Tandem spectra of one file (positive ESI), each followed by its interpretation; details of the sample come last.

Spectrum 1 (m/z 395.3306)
ion at 95.0856, 57 = C7H11+
ion at 109.1011, 49 = C8H13+
ion at 121.1009, 53 = C9H13+
ion at 147.1165, 48 = C11H15+
ion at 163.1481, 80 = C12H19+
ion at 177.1631, 68 = C13H21+
ion at 187.1478, 100 = C14H19+
ion at 189.1635, 56 = C14H21+
ion at 203.1793, 81 = C15H23+
ion at 395.3293, 91 = C28H43O+ precursor
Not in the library, but it fragments like 17(21)-Hopen-6-one (CC(C)C1=C2CCC3(C)C(CCC4C5(C)CCCC(C)(C)C5C(=O)CC43C)C2(C)CC1) offset by -30.0470 = -C2H6. Ion C28H43O+, neutral C28H42O. Treat the relationship as a lead only. It comes off at 460 s.

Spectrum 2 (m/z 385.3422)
ion at 67.0548, 6 = C5H7+
ion at 72.0810, 55 = C4H10N+
ion at 81.0704, 21 = C6H9+
ion at 95.0854, 30 = C7H11+
ion at 107.0857, 10 = C8H11+
ion at 121.1012, 19 = C9H13+
ion at 350.3046, 93 = C22H40NO2+ loss of H2O + NH3
ion at 351.3096, 9
ion at 367.3325, 100 = C22H43N2O2+ loss of H2O
ion at 385.3415, 46 = C22H45N2O3+ precursor
C22H45N2O3+; most likely C22H44N2O3 as [M+H]+. No structure assigned. It comes off at 296 s.

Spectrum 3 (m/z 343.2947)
ion at 81.0700, 9
ion at 93.0700, 7
ion at 95.0854, 17 = C7H11+
ion at 107.0854, 6
ion at 109.1010, 14 = C8H13+
ion at 121.1011, 8
ion at 135.1170, 8
ion at 240.2319, 100 = C15H30NO+
ion at 275.1997, 7
ion at 293.2117, 11
Level 3: C19H39N2O3 | [M]+ | Lauramidopropyl betaine or isomer | CCCCCCCCCCCC(=O)NCCC[N+](C)(C)CC(=O)O Branching and double-bond position are not determined by this spectrum. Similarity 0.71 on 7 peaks. It comes off at 296 s.

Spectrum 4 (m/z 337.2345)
ion at 55.0548, 5 = C4H7+
ion at 57.0863, 4
ion at 81.0702, 20 = C6H9+
ion at 95.0858, 26 = C7H11+
ion at 107.0857, 7 = C8H11+
ion at 109.1013, 9 = C8H13+
ion at 179.9720, 5
ion at 209.1330, 8
ion at 227.1431, 6
ion at 337.2336, 100 = C18H34NaO4+ precursor
The ion is C18H34NaO4+. Another ion of the same compound would help confirm this. It comes off at 380 s.

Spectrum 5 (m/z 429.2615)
ion at 81.0701, 13 = C6H9+
ion at 95.0855, 17 = C7H11+
ion at 107.0855, 8 = C8H11+
ion at 109.1010, 8 = C8H13+
ion at 119.0856, 12 = C9H11+
ion at 135.1165, 7 = C10H15+
ion at 149.0965, 6 = C10H13O+
ion at 159.1174, 6 = C12H15+
ion at 312.2886, 7
ion at 429.2588, 100 = C24H38NaO5+ precursor
C24H38NaO5+; most likely C24H38O5 as [M+Na]+. No structure assigned. Class: Steroids and steroid derivatives. It comes off at 295 s.

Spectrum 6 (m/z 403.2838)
ion at 95.0857, 10 = C7H11+
ion at 145.1016, 12 = C11H13+
ion at 147.1171, 62 = C11H15+
ion at 161.1324, 13 = C12H17+
ion at 199.1473, 12 = C15H19+
ion at 325.2522, 100 = C23H33O+ loss of C2H6O3
ion at 326.2581, 9
ion at 335.2370, 13 = C24H31O+ loss of CH8O3
ion at 353.2471, 29 = C24H33O2+ loss of CH6O2
ion at 371.2588, 40 = C24H35O3+ loss of CH4O
C25H39O4+; most likely C25H38O4 as [M+H]+. No structure assigned. It comes off at 393 s.
Candidates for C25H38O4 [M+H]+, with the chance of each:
COC(=O)CCC(C)C1CCC2C3CCC4CC(=O)CCC4(C)C3CC(=O)C12C: 43%
5beta-Cholanic acid 3,7-dione methyl ester, COC(=O)CCC(C)C1CCC2C3C(=O)CC4CC(=O)CCC4(C)C3CCC12C: 6%
something else: 51%

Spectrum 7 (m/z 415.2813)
ion at 81.0700, 15 = C6H9+
ion at 95.0854, 6 = C7H11+
ion at 119.0854, 100 = C9H11+
ion at 133.1010, 7 = C10H13+
ion at 137.0841, 5
ion at 147.1161, 5 = C11H15+
ion at 189.1275, 13 = C13H17O+
ion at 259.1728, 5
ion at 397.3083, 12
ion at 415.2817, 28 = C24H40NaO4+ precursor
C24H40NaO4+; most likely C24H40O4 as [M+Na]+. No structure assigned. It comes off at 323 s.

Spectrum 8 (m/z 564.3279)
ion at 74.8811, 6
ion at 81.0700, 8 = C6H9+
ion at 146.0600, 99 = C9H8NO+
ion at 174.0544, 58 = C10H8NO2+
ion at 192.0651, 100 = C10H10NO3+
ion at 239.2300, 6
ion at 241.0822, 5
ion at 259.7398, 6
ion at 355.2613, 50
ion at 462.8536, 6
C34H46NO6+; most likely C34H45NO6 as [M+H]+. No structure assigned. Class: Steroids and steroid derivatives. It comes off at 355 s.
Candidates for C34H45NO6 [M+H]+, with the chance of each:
CC(CCC(=O)O)C1CCC2C3C(=O)CC4CC(OC(=O)CC5C(=O)Nc6ccccc65)CCC4(C)C3CCC12C (in silico): 14%
CC(CCC(=O)O)C1CCC2C3CCC4CC(OC(=O)CC5C(=O)Nc6ccccc65)CCC4(C)C3CC(=O)C12C (in silico): 5%
something else: 81%

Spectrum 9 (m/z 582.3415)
ion at 95.0853, 6 = C7H11+
ion at 146.0599, 100 = C9H8NO+
ion at 174.0553, 53 = C10H8NO2+
ion at 192.0653, 84 = C10H10NO3+
ion at 201.1631, 6 = C15H21+
ion at 240.2584, 5
ion at 355.2635, 27 = C24H35O2+
ion at 448.3456, 5
ion at 452.7056, 5
ion at 502.3817, 5
C34H48NO7+; most likely C34H47NO7 as [M+H]+. No structure assigned. It comes off at 354 s.
Candidates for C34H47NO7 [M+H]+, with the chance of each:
CC(CCC(=O)O)C1CCC2C3C(O)CC4CC(OC(=O)CC5C(=O)Nc6ccccc65)CCC4(C)C3CC(O)C12C (in silico): 17%
something else: 83%

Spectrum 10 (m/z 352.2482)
ion at 55.0547, 9 = C4H7+
ion at 71.0858, 43 = C5H11+
ion at 97.1013, 27 = C7H13+
ion at 99.0805, 24 = C6H11O+
ion at 125.0957, 28 = C8H13O+
ion at 182.1542, 24 = C11H20NO+
ion at 189.1118, 9 = C9H17O4+
ion at 236.1642, 80 = C14H22NO2+
ion at 334.2370, 100 = C20H32NO3+ loss of H2O
ion at 352.2493, 58 = C20H34NO4+ precursor
The ion is C20H34NO4+. It comes off at 352 s.

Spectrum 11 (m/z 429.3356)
ion at 81.0699, 43 = C6H9+
ion at 95.0857, 100 = C7H11+
ion at 107.0853, 68 = C8H11+
ion at 109.1013, 41 = C8H13+
ion at 121.1011, 46 = C9H13+
ion at 135.1161, 45 = C10H15+
ion at 147.1169, 79 = C11H15+
ion at 159.1164, 72 = C12H15+
ion at 161.1325, 76 = C12H17+
ion at 411.3262, 78 = C28H43O2+ loss of H2O
The ion is C28H45O3+. It comes off at 339 s.

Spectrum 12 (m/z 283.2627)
ion at 55.0547, 33 = C4H7+
ion at 57.0702, 51 = C4H9+
ion at 69.0702, 40 = C5H9+
ion at 81.0700, 100 = C6H9+
ion at 83.0856, 44 = C6H11+
ion at 93.0698, 22 = C7H9+
ion at 95.0857, 42 = C7H11+
ion at 97.1012, 38 = C7H13+
ion at 109.1013, 30 = C8H13+
ion at 135.1166, 40 = C10H15+
C18H35O2+; most likely C18H34O2 as [M+H]+. No structure assigned. It comes off at 413 s.

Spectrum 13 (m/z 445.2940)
ion at 85.0286, 8 = C4H5O2+
ion at 93.0700, 7 = C7H9+
ion at 99.0440, 11 = C5H7O2+
ion at 107.0852, 9 = C8H11+
ion at 147.1165, 7 = C11H15+
ion at 159.1172, 8 = C12H15+
ion at 161.1326, 18 = C12H17+
ion at 253.1945, 33 = C19H25+
ion at 254.8757, 7
ion at 271.2051, 100 = C19H27O+
The ion is C27H41O5+. It comes off at 402 s.

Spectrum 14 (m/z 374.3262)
ion at 86.0602, 63 = C4H8NO+
ion at 102.0552, 24 = C4H8NO2+
ion at 132.0655, 100 = C5H10NO3+
ion at 282.3157, 27 = C19H40N+ loss of C2H4O4
ion at 310.3109, 34 = C20H40NO+ loss of CH2O2 + H2O
ion at 326.3062, 24 = C20H40NO2+ loss of CH4O2
ion at 328.3210, 26 = C20H42NO2+ loss of CH2O2
ion at 338.3084, 26
ion at 356.3159, 44 = C21H42NO3+ loss of H2O
ion at 374.3275, 58 = C21H44NO4+ precursor
C21H44NO4+; most likely C21H43NO4 as [M+H]+. No structure assigned. Class: Carboxylic acids and derivatives. It comes off at 375 s.
Candidates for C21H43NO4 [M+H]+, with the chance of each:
CCCCCCCCCCCCCCCC(O)C(CO)NC(C)C(=O)O (in silico): 20%
something else: 80%

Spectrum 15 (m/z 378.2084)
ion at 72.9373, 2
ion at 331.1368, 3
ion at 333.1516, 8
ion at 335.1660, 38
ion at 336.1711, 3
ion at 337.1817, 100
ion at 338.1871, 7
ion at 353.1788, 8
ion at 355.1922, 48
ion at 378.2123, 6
Unknown. It comes off at 419 s.

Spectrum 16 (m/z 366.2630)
ion at 71.0858, 44 = C5H11+
ion at 97.1012, 54 = C7H13+
ion at 107.0855, 32 = C8H11+
ion at 125.0960, 65 = C8H13O+
ion at 159.1167, 29 = C12H15+
ion at 182.1537, 31 = C11H20NO+
ion at 236.1645, 28 = C14H22NO2+
ion at 334.2372, 80 = C20H32NO3+ loss of CH4O
ion at 348.2539, 32 = C21H34NO3+ loss of H2O
ion at 366.2635, 100 = C21H36NO4+ precursor
The ion is C21H36NO4+. It comes off at 406 s.

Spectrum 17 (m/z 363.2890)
ion at 67.0548, 8 = C5H7+
ion at 95.0857, 10 = C7H11+
ion at 97.1007, 7 = C7H13+
ion at 99.8784, 8
ion at 107.0861, 9 = C8H11+
ion at 123.0438, 100 = C7H7O2+
ion at 135.1160, 10 = C10H15+
ion at 149.0597, 39 = C9H9O2+
ion at 163.0748, 59 = C10H11O2+
ion at 345.2775, 10 = C23H37O2+ loss of H2O
The ion is C23H39O3+. It comes off at 408 s.

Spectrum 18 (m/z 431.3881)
ion at 57.0703, 11 = C4H9+
ion at 69.0701, 10 = C5H9+
ion at 71.0857, 11 = C5H11+
ion at 83.0856, 6 = C6H11+
ion at 97.1010, 6 = C7H13+
ion at 111.1163, 5 = C8H15+
ion at 151.0752, 54 = C9H11O2+
ion at 165.0910, 100 = C10H13O2+
ion at 311.2934, 32 = C20H39O2+
ion at 312.2972, 13
C29H51O2+; most likely C29H50O2 as [M+H]+. No structure assigned. It comes off at 452 s.

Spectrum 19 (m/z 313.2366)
ion at 67.0545, 37 = C5H7+
ion at 81.0699, 37 = C6H9+
ion at 97.1011, 39 = C7H13+
ion at 99.0804, 38 = C6H11O+
ion at 109.1010, 42 = C8H13+
ion at 125.0960, 42 = C8H13O+
ion at 141.1273, 93
ion at 169.1223, 40
ion at 277.2157, 79 = C18H29O2+ loss of 2 H2O
ion at 295.2263, 100 = C18H31O3+ loss of H2O
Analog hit: FA 18:2;O3 | [M+H-H2O]+ | delta +2.0157 | +H2. That gives C18H33O4+. The formula is firmer than the structure. It comes off at 286 s.

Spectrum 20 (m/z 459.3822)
ion at 69.0701, 9 = C5H9+
ion at 81.0701, 10 = C6H9+
ion at 95.0855, 9 = C7H11+
ion at 97.1013, 7 = C7H13+
ion at 109.1011, 8 = C8H13+
ion at 149.0959, 11 = C10H13O+
ion at 165.0909, 100 = C10H13O2+
ion at 177.0910, 8 = C11H13O2+
ion at 191.1070, 8 = C12H15O2+
ion at 205.1218, 12 = C13H17O2+
The ion is C30H51O3+. It comes off at 472 s.

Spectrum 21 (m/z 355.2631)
ion at 107.0856, 14 = C8H11+
ion at 109.1011, 11 = C8H13+
ion at 145.1011, 64 = C11H13+
ion at 147.1165, 11 = C11H15+
ion at 149.1324, 27 = C11H17+
ion at 199.1477, 12 = C15H19+
ion at 213.1637, 13 = C16H21+
ion at 309.2572, 100 = C23H33+ loss of CH2O2
ion at 337.2523, 17 = C24H33O+ loss of H2O
ion at 355.2631, 74 = C24H35O2+ precursor
[M+H-2H2O]+, C24H38O4, C12CCC(C(C)CCC(=O)O)C1(C)C(=O)CC1C2CCC2CC(O)CCC21C, 12-Ketolithocholic acid [level 2] The spectrum does not separate it from CC(C=CC(=O)O)C1CCC2C3CCC4CC(O)CCC4(C)C3CC(O)C12C. It comes off at 383 s.

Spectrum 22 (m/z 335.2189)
ion at 69.0706, 5 = C5H9+
ion at 81.0698, 4 = C6H9+
ion at 95.0491, 3 = C6H7O+
ion at 95.0854, 7 = C7H11+
ion at 121.1008, 4 = C9H13+
ion at 147.1165, 4 = C11H15+
ion at 157.1019, 4 = C12H13+
ion at 159.1177, 4 = C12H15+
ion at 317.2112, 6
ion at 335.2183, 100 = C18H32NaO4+ precursor
The ion is C18H32NaO4+. Another ion of the same compound would help confirm this. It comes off at 310 s.

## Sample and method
Sample origin: Mus musculus
MS platform: Q Exactive
Study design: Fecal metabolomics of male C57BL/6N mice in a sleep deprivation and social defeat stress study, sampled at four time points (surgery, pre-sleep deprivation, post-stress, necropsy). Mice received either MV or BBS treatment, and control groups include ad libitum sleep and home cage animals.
Sleep: sleep deprivation
Material: stool
Time: necropsy
Strain: C57BL/6N
Latitude and longitude as deposited: 42.06 N, 87.67 W
Method: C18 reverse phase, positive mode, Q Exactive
Treatment: BBS (control)
Extract: methanol-water (1:1)
Title: ONR Primary - Stool
MassIVE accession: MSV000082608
